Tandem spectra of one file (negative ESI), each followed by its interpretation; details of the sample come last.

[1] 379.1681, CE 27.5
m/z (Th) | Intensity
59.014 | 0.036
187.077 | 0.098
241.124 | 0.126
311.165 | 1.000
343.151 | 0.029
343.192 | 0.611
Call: Likely formula C21H28O4 ([M+Cl]-, ion C21H28ClO4-). Confidence 0.95.
Possible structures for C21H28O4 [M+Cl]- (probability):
  C=C(C)C1CCC(C)=CC1c1c(O)cc(CCC)c(C(=O)OC)c1O: 0.20
  Trigonochinene a, C=CC1=C(C)C(=O)C=C2C1(O)CCC(C(=C)C)C2(C)CCC(=O)OC: 0.04
  other: 0.76
Peak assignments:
  187.077 C12H11O2- loss of C9H17ClO2
  241.124 C16H17O2- loss of C5H11ClO2
  311.165 C20H23O3- loss of CH5ClO
  343.192 C21H27O4- loss of HCl

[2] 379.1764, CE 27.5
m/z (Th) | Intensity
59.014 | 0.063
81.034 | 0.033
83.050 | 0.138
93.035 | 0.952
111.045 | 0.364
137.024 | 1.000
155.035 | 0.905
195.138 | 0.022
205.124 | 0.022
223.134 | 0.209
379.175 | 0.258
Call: Composition C20H27O7-; not identified further. Confidence 1.00.
Peak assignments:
  59.014 C2H3O2-
  83.050 C5H7O-
  93.035 C6H5O-
  111.045 C6H7O2-
  137.024 C7H5O3-
  155.035 C7H7O4-
  223.134 C13H19O3- loss of C7H8O4
  379.175 precursor

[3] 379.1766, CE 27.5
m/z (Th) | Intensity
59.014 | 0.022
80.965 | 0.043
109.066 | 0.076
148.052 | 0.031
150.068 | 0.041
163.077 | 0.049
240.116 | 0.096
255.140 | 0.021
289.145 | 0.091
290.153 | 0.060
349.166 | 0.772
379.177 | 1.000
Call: Likely formula C20H28O7 ([M-H]-, ion C20H27O7-). Confidence 0.96.
Peak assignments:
  109.066 C7H9O-
  163.077 C10H11O2-
  240.116 C16H16O2-•
  289.145 C17H21O4- loss of C3H6O3
  349.166 C19H25O6- loss of CH2O
  379.177 precursor

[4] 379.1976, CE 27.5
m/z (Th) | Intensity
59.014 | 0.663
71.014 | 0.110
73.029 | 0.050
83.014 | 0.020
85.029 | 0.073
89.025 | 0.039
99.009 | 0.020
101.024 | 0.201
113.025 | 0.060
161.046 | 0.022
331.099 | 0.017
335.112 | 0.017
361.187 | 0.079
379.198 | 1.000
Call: Likely formula C17H32O9 ([M-H]-, ion C17H31O9-). Confidence 0.85.
Possible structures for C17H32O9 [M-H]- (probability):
  CC(CCCCCCC(O)CC(=O)O)OC1OC(CO)C(O)C(O)C1O (in silico): 0.06
  O=C(O)CC(O)CCCCCCCCOC1OC(CO)C(O)C(O)C1O (in silico): 0.04
  other: 0.90
Peak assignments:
  59.014 C2H3O2-
  71.014 C3H3O2-
  73.029 C3H5O2-
  85.029 C4H5O2-
  89.025 C3H5O3-
  101.024 C4H5O3-
  113.025 C5H5O3-
  361.187 C17H29O8- loss of H2O
  379.198 precursor

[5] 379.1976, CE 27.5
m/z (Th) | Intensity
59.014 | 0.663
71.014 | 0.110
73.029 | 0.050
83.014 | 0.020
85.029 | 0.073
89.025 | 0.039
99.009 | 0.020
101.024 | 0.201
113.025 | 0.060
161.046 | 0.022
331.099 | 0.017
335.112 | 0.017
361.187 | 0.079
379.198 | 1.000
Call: Likely formula C17H32O9 ([M-H]-, ion C17H31O9-). Confidence 0.85.
Possible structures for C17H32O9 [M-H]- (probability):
  CC(CCCCCCC(O)CC(=O)O)OC1OC(CO)C(O)C(O)C1O (in silico): 0.06
  O=C(O)CC(O)CCCCCCCCOC1OC(CO)C(O)C(O)C1O (in silico): 0.04
  other: 0.90
Peak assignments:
  59.014 C2H3O2-
  71.014 C3H3O2-
  73.029 C3H5O2-
  85.029 C4H5O2-
  89.025 C3H5O3-
  101.024 C4H5O3-
  113.025 C5H5O3-
  361.187 C17H29O8- loss of H2O
  379.198 precursor

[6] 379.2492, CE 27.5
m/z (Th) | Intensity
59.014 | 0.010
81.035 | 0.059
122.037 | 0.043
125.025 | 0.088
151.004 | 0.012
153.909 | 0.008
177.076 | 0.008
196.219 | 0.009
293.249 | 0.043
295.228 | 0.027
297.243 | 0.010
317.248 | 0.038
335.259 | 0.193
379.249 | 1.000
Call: Likely formula C22H36O5 ([M-H]-, ion C22H35O5-). Confidence 0.97.
Peak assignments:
  59.014 C2H3O2-
  81.035 C5H5O-
  122.037 C7H6O2-•
  125.025 C6H5O3-
  177.076 C7H13O5-
  293.249 C19H33O2- loss of C3H2O3
  295.228 C18H31O3- loss of C4H4O2
  297.243 C18H33O3- loss of C4H2O2
  317.248 C21H33O2- loss of CH2O3
  335.259 C21H35O3- loss of CO2
  379.249 precursor

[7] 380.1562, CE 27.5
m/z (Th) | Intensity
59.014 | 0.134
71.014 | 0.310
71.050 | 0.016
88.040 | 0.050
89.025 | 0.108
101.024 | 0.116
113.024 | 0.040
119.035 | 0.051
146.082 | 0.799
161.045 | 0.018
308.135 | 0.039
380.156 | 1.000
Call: Composition C15H26NO10-; not identified further. Confidence 1.00.
Peak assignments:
  59.014 C2H3O2-
  71.014 C3H3O2-
  88.040 C3H6NO2-
  89.025 C3H5O3-
  101.024 C4H5O3-
  113.024 C5H5O3-
  119.035 C4H7O4-
  146.082 C6H12NO3-
  308.135 C12H22NO8- loss of C3H4O2
  380.156 precursor

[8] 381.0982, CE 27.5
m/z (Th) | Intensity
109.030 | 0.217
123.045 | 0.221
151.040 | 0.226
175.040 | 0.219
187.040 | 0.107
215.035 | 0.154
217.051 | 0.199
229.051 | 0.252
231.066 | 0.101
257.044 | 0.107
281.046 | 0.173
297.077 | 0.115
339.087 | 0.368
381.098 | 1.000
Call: Likely formula C21H18O7 ([M-H]-, ion C21H17O7-). Confidence 1.00.
Possible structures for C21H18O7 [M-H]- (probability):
  Oc1ccc(C2c3ccc(O)cc3OC(c3ccc(O)c(O)c3)C2O)c(O)c1: 0.17
  CC1Cc2c(O)cc(O)cc2OC1c1cc(=O)c(O)c2c(O)c(O)ccc2c1: 0.06
  other: 0.77
Peak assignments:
  109.030 C6H5O2-
  123.045 C7H7O2-
  151.040 C8H7O3-
  175.040 C10H7O3-
  187.040 C11H7O3- loss of C10H10O4
  215.035 C12H7O4- loss of C9H10O3
  217.051 C12H9O4- loss of C9H8O3
  229.051 C13H9O4- loss of C8H8O3
  231.066 C13H11O4- loss of C8H6O3
  281.046 C16H9O5- loss of C5H8O2
  297.077 C17H13O5- loss of C4H4O2
  339.087 C19H15O6- loss of C2H2O
  381.098 precursor

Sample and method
Source given for the study: Taxus wallichiana var. chinensis
Mass spectrometer: Q Exactive
Project: Reference metabolome of Taxus wallichiana var. chinensis, several tissues, redundant spectra removed
